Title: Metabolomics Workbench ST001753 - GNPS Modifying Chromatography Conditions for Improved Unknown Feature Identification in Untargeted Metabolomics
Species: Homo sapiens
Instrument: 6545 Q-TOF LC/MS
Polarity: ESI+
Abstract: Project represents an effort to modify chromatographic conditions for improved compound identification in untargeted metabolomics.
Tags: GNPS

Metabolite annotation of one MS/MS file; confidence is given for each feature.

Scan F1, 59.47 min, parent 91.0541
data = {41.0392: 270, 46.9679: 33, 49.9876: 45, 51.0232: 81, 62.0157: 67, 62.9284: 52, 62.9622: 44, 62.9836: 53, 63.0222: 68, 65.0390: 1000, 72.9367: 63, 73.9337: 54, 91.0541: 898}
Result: Composition C7H7+; not identified further.
Assigned peaks: 91.0541 = precursor; 65.0390 = C5H5+ loss of C2H2; 63.0222 = C5H3+ loss of C2H4; 51.0232 = C4H3+ loss of C3H4; 41.0392 = C3H5+ loss of C4H2

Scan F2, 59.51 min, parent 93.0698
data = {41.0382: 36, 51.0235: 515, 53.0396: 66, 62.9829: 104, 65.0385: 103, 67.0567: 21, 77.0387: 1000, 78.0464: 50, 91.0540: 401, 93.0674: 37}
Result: Composition C7H9+; not identified further.
Assigned peaks: 77.0387 = C6H5+ loss of CH4; 65.0385 = C5H5+ loss of C2H4; 51.0235 = C4H3+ loss of C3H6

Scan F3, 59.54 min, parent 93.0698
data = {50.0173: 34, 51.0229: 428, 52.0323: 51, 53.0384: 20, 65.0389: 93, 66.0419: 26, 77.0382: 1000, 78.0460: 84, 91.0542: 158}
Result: Composition C7H9+; not identified further.
Assigned peaks: 77.0382 = C6H5+ loss of CH4; 65.0389 = C5H5+ loss of C2H4; 51.0229 = C4H3+ loss of C3H6

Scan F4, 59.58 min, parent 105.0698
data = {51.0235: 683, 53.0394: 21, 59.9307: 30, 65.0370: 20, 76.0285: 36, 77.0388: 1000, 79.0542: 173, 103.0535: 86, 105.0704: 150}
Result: Composition C8H9+; not identified further.
Assigned peaks: 105.0704 = precursor; 79.0542 = C6H7+ loss of C2H2; 77.0388 = C6H5+ loss of C2H4; 51.0235 = C4H3+ loss of C4H6

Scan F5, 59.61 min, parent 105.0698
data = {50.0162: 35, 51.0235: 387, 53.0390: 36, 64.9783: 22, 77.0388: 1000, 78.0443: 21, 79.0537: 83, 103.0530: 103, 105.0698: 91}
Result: Composition C8H9+; not identified further.
Assigned peaks: 105.0698 = precursor; 79.0537 = C6H7+ loss of C2H2; 77.0388 = C6H5+ loss of C2H4; 51.0235 = C4H3+ loss of C4H6

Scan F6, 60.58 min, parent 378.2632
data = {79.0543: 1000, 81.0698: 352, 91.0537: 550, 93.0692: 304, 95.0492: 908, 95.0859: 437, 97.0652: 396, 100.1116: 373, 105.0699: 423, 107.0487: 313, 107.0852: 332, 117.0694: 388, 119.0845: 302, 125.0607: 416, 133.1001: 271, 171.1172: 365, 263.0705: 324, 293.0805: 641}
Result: Composition C22H36NO4+; not identified further.
Assigned peaks: 171.1172 = C13H15+; 133.1001 = C10H13+; 119.0845 = C9H11+; 117.0694 = C9H9+; 107.0852 = C8H11+; 107.0487 = C7H7O+; 105.0699 = C8H9+; 97.0652 = C6H9O+; 95.0859 = C7H11+; 95.0492 = C6H7O+; 93.0692 = C7H9+; 91.0537 = C7H7+; 81.0698 = C6H9+; 79.0543 = C6H7+

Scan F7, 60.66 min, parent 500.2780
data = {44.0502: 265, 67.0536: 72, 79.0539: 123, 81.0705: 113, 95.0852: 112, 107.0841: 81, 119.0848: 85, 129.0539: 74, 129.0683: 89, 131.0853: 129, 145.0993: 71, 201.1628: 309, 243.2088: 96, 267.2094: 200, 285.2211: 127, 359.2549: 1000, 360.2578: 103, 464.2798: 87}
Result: LPE 20:5, C25H42NO7P, [M+H]+; lysophosphatidylethanolamine by its class-specific fragments.
Assigned peaks: 285.2211 = C20H29O+; 267.2094 = C20H27+; 201.1628 = C15H21+; 131.0853 = C10H11+; 129.0539 = C6H9O3+; 119.0848 = C9H11+; 95.0852 = C7H11+; 81.0705 = C6H9+; 79.0539 = C6H7+; 67.0536 = C5H7+; 44.0502 = C2H6N+

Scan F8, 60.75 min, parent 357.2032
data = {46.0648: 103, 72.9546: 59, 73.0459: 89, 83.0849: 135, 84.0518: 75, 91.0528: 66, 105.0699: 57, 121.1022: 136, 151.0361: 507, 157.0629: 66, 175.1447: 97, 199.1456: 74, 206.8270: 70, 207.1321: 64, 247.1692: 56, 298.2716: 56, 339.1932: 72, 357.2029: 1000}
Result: Composition C20H30NaO4+; not identified further.
Assigned peaks: 357.2029 = precursor; 339.1932 = C20H28NaO3+ loss of H2O; 247.1692 = C16H23O2+; 157.0629 = C9H10NaO+; 151.0361 = C6H8NaO3+; 105.0699 = C8H9+; 83.0849 = C6H11+

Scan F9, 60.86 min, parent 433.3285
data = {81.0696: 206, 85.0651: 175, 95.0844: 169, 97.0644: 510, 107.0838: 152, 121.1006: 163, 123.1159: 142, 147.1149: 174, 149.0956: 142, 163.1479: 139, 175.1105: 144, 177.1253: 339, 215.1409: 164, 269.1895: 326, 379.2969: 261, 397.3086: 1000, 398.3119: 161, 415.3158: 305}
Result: Composition C27H45O4+; not identified further. Class: Steroids and steroid derivatives.
Assigned peaks: 397.3086 = C27H41O2+ loss of 2 H2O; 175.1105 = C12H15O+; 163.1479 = C12H19+; 149.0956 = C10H13O+; 123.1159 = C9H15+; 121.1006 = C9H13+; 97.0644 = C6H9O+; 95.0844 = C7H11+; 85.0651 = C5H9O+; 81.0696 = C6H9+

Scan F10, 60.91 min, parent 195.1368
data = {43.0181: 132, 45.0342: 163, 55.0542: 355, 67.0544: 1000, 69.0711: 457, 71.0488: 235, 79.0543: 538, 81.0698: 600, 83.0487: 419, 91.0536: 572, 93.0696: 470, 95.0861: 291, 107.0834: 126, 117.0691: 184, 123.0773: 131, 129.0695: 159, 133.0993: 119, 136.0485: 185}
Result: The ion is best explained as C12H19O2+.
Assigned peaks: 129.0695 = C10H9+ loss of C2H10O2; 117.0691 = C9H9+ loss of C3H10O2; 95.0861 = C7H11+; 93.0696 = C7H9+; 91.0536 = C7H7+; 83.0487 = C5H7O+; 81.0698 = C6H9+; 79.0543 = C6H7+; 71.0488 = C4H7O+; 67.0544 = C5H7+; 55.0542 = C4H7+; 45.0342 = C2H5O+; 43.0181 = C2H3O+

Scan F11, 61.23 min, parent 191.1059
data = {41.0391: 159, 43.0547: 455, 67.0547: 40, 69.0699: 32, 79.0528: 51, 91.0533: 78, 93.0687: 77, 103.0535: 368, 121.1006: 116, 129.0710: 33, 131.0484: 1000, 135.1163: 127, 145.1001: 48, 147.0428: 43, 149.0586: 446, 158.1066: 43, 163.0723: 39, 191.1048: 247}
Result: Likely formula C12H14O2 ([M+H]+, ion C12H15O2+).
Assigned peaks: 191.1048 = precursor; 149.0586 = C9H9O2+ loss of C3H6; 147.0428 = C9H7O2+ loss of C3H8; 145.1001 = C11H13+ loss of CH2O2; 135.1163 = C10H15+ loss of C2O2; 131.0484 = C9H7O+ loss of C3H8O; 121.1006 = C9H13+ loss of C3H2O2; 103.0535 = C8H7+ loss of C4H8O2; 91.0533 = C7H7+; 43.0547 = C3H7+; 41.0391 = C3H5+

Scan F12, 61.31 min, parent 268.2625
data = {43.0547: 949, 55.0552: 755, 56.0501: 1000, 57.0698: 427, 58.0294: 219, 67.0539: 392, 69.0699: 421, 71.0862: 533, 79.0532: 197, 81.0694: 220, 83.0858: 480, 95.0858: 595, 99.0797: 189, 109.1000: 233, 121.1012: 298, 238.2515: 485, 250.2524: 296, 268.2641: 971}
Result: Composition C17H34NO+; not identified further.
Assigned peaks: 268.2641 = precursor; 250.2524 = C17H32N+ loss of H2O; 238.2515 = C16H32N+ loss of CH2O; 121.1012 = C9H13+; 109.1000 = C8H13+; 99.0797 = C6H11O+; 95.0858 = C7H11+; 83.0858 = C6H11+; 81.0694 = C6H9+; 79.0532 = C6H7+; 71.0862 = C5H11+; 69.0699 = C5H9+; 67.0539 = C5H7+; 58.0294 = C2H4NO+; 57.0698 = C4H9+; 56.0501 = C3H6N+; 43.0547 = C3H7+

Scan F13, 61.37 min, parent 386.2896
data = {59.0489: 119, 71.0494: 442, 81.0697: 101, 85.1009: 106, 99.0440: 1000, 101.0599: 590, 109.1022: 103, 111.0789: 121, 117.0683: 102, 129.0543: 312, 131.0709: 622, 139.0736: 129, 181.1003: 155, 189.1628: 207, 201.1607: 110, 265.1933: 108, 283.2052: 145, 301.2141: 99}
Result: Likely formula C21H36O5 ([M+NH4]+, ion C21H40NO5+).
Assigned peaks: 283.2052 = C20H27O+; 189.1628 = C14H21+; 181.1003 = C14H13+; 131.0709 = C6H11O3+; 129.0543 = C6H9O3+; 101.0599 = C5H9O2+; 99.0440 = C5H7O2+; 85.1009 = C6H13+; 81.0697 = C6H9+; 71.0494 = C4H7O+; 59.0489 = C3H7O+

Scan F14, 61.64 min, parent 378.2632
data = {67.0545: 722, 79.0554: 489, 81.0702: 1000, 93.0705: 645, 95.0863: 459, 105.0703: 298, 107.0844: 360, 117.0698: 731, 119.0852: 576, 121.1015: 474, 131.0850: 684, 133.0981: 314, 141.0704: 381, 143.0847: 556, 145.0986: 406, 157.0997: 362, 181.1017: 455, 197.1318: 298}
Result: Likely formula C22H32O4 ([M+NH4]+, ion C22H36NO4+).
Ranked candidates for C22H32O4 [M+NH4]+: Iloprost, CC#CCC(C)C(O)C=CC1C(O)CC2CC(=CCCCC(=O)O)CC21, p=0.47; none of these, p=0.53
Assigned peaks: 197.1318 = C15H17+; 181.1017 = C14H13+; 143.0847 = C11H11+; 141.0704 = C11H9+; 131.0850 = C10H11+; 121.1015 = C9H13+; 119.0852 = C9H11+; 117.0698 = C9H9+; 107.0844 = C8H11+; 105.0703 = C8H9+; 95.0863 = C7H11+; 93.0705 = C7H9+; 81.0702 = C6H9+; 67.0545 = C5H7+

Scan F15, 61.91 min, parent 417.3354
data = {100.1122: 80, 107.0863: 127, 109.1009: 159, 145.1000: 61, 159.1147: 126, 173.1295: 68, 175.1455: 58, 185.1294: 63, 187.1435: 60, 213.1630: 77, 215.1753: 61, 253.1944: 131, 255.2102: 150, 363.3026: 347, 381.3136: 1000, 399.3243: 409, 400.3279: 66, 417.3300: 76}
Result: Composition C27H45O3+; not identified further. Class: Steroids and steroid derivatives.
Ranked candidates: Calcitriol, C=C1C(=CC=C2CCCC3(C)C2CCC3C(C)CCCC(C)(C)O)CC(O)CC1O as [M+H]+, p=0.25; epoxy-7alpha-hydroxycholesterol, CC(CCC1OC1(C)C)C1CCC2C3C(O)C=C4CC(O)CCC4(C)C3CCC12C as [M+H]+, p=0.18; Secalciferol, C=C1CCC(O)CC1=CC=C1CCCC2(C)C1CCC2C(C)CCC(O)C(C)(C)O as [M+H]+, p=0.17; 5beta-Bufol, CC(CCCC(C)(O)CO)C1CCC2C3C(O)CC4CC(O)CCC4(C)C3CC(O)C12C as [M+H-2H2O]+, p=0.04; none of these, p=0.36
Assigned peaks: 399.3243 = C27H43O2+ loss of H2O; 381.3136 = C27H41O+ loss of 2 H2O; 363.3026 = C27H39+ loss of 3 H2O; 255.2102 = C19H27+; 213.1630 = C16H21+; 145.1000 = C11H13+; 109.1009 = C8H13+

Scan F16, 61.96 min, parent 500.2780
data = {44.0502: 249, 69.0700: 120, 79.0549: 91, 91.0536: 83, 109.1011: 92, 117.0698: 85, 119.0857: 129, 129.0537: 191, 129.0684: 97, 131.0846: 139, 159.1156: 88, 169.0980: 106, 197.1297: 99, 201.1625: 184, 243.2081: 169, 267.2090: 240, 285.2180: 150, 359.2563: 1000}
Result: lysophosphatidylethanolamine; LPE 20:5; C25H42NO7P; [M+H]+. Double-bond position and branching are not determined.
Assigned peaks: 359.2563 = C23H35O3+; 267.2090 = C20H27+; 201.1625 = C15H21+; 197.1297 = C8H22O3P+; 169.0980 = C6H18O3P+; 159.1156 = C12H15+; 131.0846 = C10H11+; 129.0537 = C6H9O3+; 119.0857 = C9H11+; 117.0698 = C9H9+; 109.1011 = C8H13+; 91.0536 = C7H7+; 79.0549 = C6H7+; 69.0700 = C5H9+; 44.0502 = C2H6N+

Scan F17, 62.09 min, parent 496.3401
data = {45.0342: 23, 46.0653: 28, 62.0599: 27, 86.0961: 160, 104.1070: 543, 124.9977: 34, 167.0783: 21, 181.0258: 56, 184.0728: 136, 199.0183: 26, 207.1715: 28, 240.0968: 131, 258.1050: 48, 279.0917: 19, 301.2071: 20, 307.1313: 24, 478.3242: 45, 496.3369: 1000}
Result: Composition C24H51NO7P+; not identified further. Class: Glycerophospholipids.
Assigned peaks: 496.3369 = precursor; 184.0728 = C5H15NO4P+; 181.0258 = C5H10O5P+; 104.1070 = C5H14NO+; 86.0961 = C5H12N+; 62.0599 = C2H8NO+; 46.0653 = C2H8N+; 45.0342 = C2H5O+

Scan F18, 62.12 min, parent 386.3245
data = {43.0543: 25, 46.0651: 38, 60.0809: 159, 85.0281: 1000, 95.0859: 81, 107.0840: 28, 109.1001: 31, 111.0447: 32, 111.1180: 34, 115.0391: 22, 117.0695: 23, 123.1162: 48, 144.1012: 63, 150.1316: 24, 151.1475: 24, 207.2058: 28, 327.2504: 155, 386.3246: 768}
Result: Fragments are those of a acylcarnitine. Mass fits CAR 15:0, C22H43NO4, as [M+H]+.
Assigned peaks: 386.3246 = precursor; 144.1012 = C7H14NO2+; 123.1162 = C9H15+; 95.0859 = C7H11+; 85.0281 = C4H5O2+; 60.0809 = C3H10N+

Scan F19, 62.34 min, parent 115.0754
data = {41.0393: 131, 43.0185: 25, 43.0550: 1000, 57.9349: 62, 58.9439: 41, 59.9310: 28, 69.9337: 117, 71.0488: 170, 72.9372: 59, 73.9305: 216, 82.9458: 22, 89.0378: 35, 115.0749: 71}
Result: Not annotated.

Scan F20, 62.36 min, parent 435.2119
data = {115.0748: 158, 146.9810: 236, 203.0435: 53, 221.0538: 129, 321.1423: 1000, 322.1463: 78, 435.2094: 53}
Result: Likely formula C18H37O8P ([M+Na]+, ion C18H37NaO8P+). Class: Organic phosphoric acids and derivatives.
Ranked candidates for C18H37O8P [M+Na]+: bis(2-butoxyethyl) 2-(4-oxobutoxy)ethyl phosphate, CCCCOCCOP(=O)(OCCOCCCC)OCCOCCCC=O, p=0.11; CCCCOCCOP(=O)(OCCOCCCC)OCCOC(=O)CCC (in silico), p=0.08; CCCCOCCOP(=O)(OCCOCCCC)OCCOC(=O)C(C)C (in silico), p=0.03; none of these, p=0.78
Assigned peaks: 435.2094 = precursor; 321.1423 = C12H27NaO6P+; 221.0538 = C6H15NaO5P+; 203.0435 = C6H13NaO4P+; 146.9810 = C2H5NaO4P+; 115.0748 = C6H11O2+

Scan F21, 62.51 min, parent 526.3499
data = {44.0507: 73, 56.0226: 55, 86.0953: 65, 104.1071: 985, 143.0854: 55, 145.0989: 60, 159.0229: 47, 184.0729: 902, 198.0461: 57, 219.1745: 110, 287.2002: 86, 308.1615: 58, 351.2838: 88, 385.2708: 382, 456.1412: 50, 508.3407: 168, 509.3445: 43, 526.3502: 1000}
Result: Composition C25H53NO8P+; not identified further. Class: Glycerophospholipids.
Assigned peaks: 526.3502 = precursor; 508.3407 = C25H51NO7P+ loss of H2O; 385.2708 = C18H42O6P+; 308.1615 = C13H27NO5P+; 287.2002 = C19H27O2+; 219.1745 = C15H23O+; 184.0729 = C5H15NO4P+; 143.0854 = C11H11+; 104.1071 = C5H14NO+; 86.0953 = C5H12N+

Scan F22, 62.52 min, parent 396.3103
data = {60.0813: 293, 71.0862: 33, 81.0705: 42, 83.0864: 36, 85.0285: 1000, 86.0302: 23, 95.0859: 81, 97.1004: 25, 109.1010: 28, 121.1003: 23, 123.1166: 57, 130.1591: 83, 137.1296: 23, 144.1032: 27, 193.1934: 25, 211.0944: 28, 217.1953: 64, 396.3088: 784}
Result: Composition C23H42NO4+; not identified further. Class: Fatty Acyls.
Assigned peaks: 396.3088 = precursor; 217.1953 = C16H25+; 130.1591 = C8H20N+; 123.1166 = C9H15+; 95.0859 = C7H11+; 85.0285 = C4H5O2+; 81.0705 = C6H9+; 60.0813 = C3H10N+

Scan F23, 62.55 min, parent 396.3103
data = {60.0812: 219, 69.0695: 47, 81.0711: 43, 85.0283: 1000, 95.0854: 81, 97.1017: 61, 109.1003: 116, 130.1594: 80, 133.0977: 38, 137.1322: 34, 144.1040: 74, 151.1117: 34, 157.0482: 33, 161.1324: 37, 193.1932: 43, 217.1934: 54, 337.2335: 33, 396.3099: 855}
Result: Composition C23H42NO4+; not identified further.
Assigned peaks: 396.3099 = precursor; 130.1594 = C8H20N+; 109.1003 = C8H13+; 97.1017 = C7H13+; 95.0854 = C7H11+; 85.0283 = C4H5O2+; 69.0695 = C5H9+; 60.0812 = C3H10N+

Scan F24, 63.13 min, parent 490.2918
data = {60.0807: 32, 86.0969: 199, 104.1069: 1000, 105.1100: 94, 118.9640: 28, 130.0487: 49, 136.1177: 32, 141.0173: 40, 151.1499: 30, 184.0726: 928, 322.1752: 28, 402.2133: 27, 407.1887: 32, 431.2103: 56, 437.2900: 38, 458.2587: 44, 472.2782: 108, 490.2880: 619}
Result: Tentative: LPC 14:0 (C22H46NO7P, [M+Na]+).
Assigned peaks: 490.2880 = precursor; 104.1069 = C5H14NO+; 86.0969 = C5H12N+; 60.0807 = C3H10N+

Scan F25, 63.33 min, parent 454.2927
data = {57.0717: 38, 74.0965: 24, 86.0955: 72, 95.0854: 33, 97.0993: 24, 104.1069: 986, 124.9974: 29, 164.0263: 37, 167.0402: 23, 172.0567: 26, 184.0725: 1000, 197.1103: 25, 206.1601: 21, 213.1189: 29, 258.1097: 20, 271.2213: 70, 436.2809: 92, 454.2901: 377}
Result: Fragments are those of a lysophosphatidylcholine. Mass fits LPC 13:0, C21H44NO7P, as [M+H]+.
Assigned peaks: 454.2901 = precursor; 436.2809 = C21H43NO6P+ loss of H2O; 184.0725 = C5H15NO4P+; 104.1069 = C5H14NO+; 86.0955 = C5H12N+

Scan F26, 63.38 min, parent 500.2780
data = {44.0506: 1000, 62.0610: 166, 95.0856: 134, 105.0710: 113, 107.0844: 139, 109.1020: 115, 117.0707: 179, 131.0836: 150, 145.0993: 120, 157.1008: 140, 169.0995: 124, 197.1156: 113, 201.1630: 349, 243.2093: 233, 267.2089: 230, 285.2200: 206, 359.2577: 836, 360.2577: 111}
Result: lysophosphatidylethanolamine; LPE 20:5; C25H42NO7P; [M+H]+. The chain is known only by its carbons and double bonds.
Assigned peaks: 359.2577 = C23H35O3+; 285.2200 = C20H29O+; 243.2093 = C18H27+; 201.1630 = C15H21+; 157.1008 = C12H13+; 107.0844 = C8H11+; 95.0856 = C7H11+

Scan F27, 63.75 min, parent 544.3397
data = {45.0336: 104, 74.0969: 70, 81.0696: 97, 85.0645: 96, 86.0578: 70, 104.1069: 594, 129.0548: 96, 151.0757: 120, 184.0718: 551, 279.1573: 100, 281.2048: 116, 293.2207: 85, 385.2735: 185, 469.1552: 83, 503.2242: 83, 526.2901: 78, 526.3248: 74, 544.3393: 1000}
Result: LPC 20:4, C28H50NO7P, [M+H]+; lysophosphatidylcholine by its class-specific fragments.
Assigned peaks: 544.3393 = precursor; 385.2735 = C25H37O3+; 279.1573 = C16H23O4+; 184.0718 = C9H12O4+•; 151.0757 = C9H11O2+; 129.0548 = C6H9O3+; 104.1069 = C5H14NO+; 85.0645 = C5H9O+; 81.0696 = C6H9+; 74.0969 = C4H12N+; 45.0336 = C2H5O+

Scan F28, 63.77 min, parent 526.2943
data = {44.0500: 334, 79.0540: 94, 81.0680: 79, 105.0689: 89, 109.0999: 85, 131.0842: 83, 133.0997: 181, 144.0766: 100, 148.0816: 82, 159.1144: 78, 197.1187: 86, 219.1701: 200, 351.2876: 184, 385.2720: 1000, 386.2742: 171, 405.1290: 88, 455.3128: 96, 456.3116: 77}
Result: Lipid: LPE 22:6 (C27H44NO7P, [M+H]+).
Assigned peaks: 385.2720 = C25H37O3+; 351.2876 = C22H39O3+; 105.0689 = C8H9+; 79.0540 = C6H7+; 44.0500 = C2H6N+

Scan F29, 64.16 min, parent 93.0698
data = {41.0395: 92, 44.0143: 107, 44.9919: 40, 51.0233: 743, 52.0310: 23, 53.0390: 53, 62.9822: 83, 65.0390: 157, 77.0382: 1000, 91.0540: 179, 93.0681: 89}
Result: Composition C7H9+; not identified further.
Assigned peaks: 77.0382 = C6H5+ loss of CH4; 65.0390 = C5H5+ loss of C2H4; 53.0390 = C4H5+ loss of C3H4; 51.0233 = C4H3+ loss of C3H6
